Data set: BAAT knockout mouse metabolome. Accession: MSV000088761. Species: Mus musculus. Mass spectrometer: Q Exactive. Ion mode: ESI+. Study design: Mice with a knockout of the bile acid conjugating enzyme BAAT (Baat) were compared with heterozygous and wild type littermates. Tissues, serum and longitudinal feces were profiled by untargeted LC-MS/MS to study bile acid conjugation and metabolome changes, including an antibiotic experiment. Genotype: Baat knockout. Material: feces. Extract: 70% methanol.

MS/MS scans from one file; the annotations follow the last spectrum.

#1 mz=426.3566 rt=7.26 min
mz: 85.028 I: 100 ion: C4H5O2+
mz: 426.357 I: 48 ion: C25H48NO4+ precursor
mz: 60.081 I: 11 ion: C3H10N+
mz: 57.034 I: 4
#2 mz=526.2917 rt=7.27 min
mz: 385.273 I: 100 ion: C25H37O3+
mz: 62.060 I: 64 ion: C2H8NO+
mz: 79.054 I: 37 ion: C6H7+
mz: 67.054 I: 34 ion: C5H7+
mz: 81.070 I: 26 ion: C6H9+
mz: 98.984 I: 23 ion: H4O4P+
mz: 105.070 I: 23 ion: C8H9+
mz: 93.070 I: 22 ion: C7H9+
mz: 119.085 I: 17 ion: C9H11+
mz: 131.085 I: 16 ion: C10H11+
mz: 95.085 I: 14 ion: C7H11+
mz: 117.070 I: 14 ion: C9H9+
mz: 91.065 I: 11
mz: 354.277 I: 11
mz: 129.070 I: 10 ion: C10H9+
mz: 526.293 I: 9 ion: C27H45NO7P+ precursor
mz: 508.283 I: 9 ion: C27H43NO6P+ loss of H2O
mz: 55.054 I: 9 ion: C4H7+
#3 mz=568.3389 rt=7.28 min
mz: 104.107 I: 100 ion: C5H14NO+
mz: 184.073 I: 93 ion: C5H15NO4P+
mz: 86.096 I: 56 ion: C5H12N+
mz: 125.000 I: 30 ion: C2H6O4P+
mz: 568.339 I: 24 ion: C30H51NO7P+ precursor
mz: 60.081 I: 18 ion: C3H10N+
mz: 71.073 I: 7
mz: 550.328 I: 7 ion: C30H49NO6P+ loss of H2O
mz: 98.984 I: 4
#4 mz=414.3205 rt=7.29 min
mz: 351.253 I: 100 ion: C21H35O4+ loss of C2H9NO
mz: 85.028 I: 64 ion: C4H5O2+
mz: 277.217 I: 33
mz: 81.070 I: 18 ion: C6H9+
mz: 81.034 I: 17 ion: C5H5O+
mz: 151.111 I: 12 ion: C10H15O+
mz: 95.049 I: 11 ion: C6H7O+
mz: 69.070 I: 11 ion: C5H9+
mz: 93.070 I: 11 ion: C7H9+
mz: 95.086 I: 9 ion: C7H11+
mz: 91.054 I: 8 ion: C7H7+
mz: 55.054 I: 8 ion: C4H7+
mz: 121.101 I: 8 ion: C9H13+
mz: 83.049 I: 8 ion: C5H7O+
mz: 57.034 I: 7 ion: C3H5O+
mz: 79.054 I: 7 ion: C6H7+
mz: 135.865 I: 7
mz: 325.796 I: 6
#5 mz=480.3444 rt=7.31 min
mz: 104.107 I: 100 ion: C5H14NO+
mz: 480.344 I: 27 ion: C24H51NO6P+ precursor
mz: 86.096 I: 25 ion: C5H12N+
mz: 125.000 I: 17 ion: C2H6O4P+
mz: 184.073 I: 13 ion: C5H15NO4P+
mz: 60.081 I: 12 ion: C3H10N+
mz: 338.278 I: 4
mz: 98.984 I: 3
mz: 339.282 I: 3
mz: 81.070 I: 3
mz: 71.073 I: 3

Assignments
1 (426.3566): Composition C25H48NO4+; not identified further. Estimated probability 1.00.
2 (526.2917): Lipid: LPE 22:6 (C27H44NO7P, [M+H]+).
3 (568.3389): Level 3: LPC 22:6 | C30H50NO7P | [M+H]+.
4 (414.3205): acylcarnitine; CAR 16:1;O; C23H43NO5; [M+H]+.
5 (480.3444): Composition C24H51NO6P+; not identified further. Likely class: Glycerophospholipids. Estimated probability 1.00.
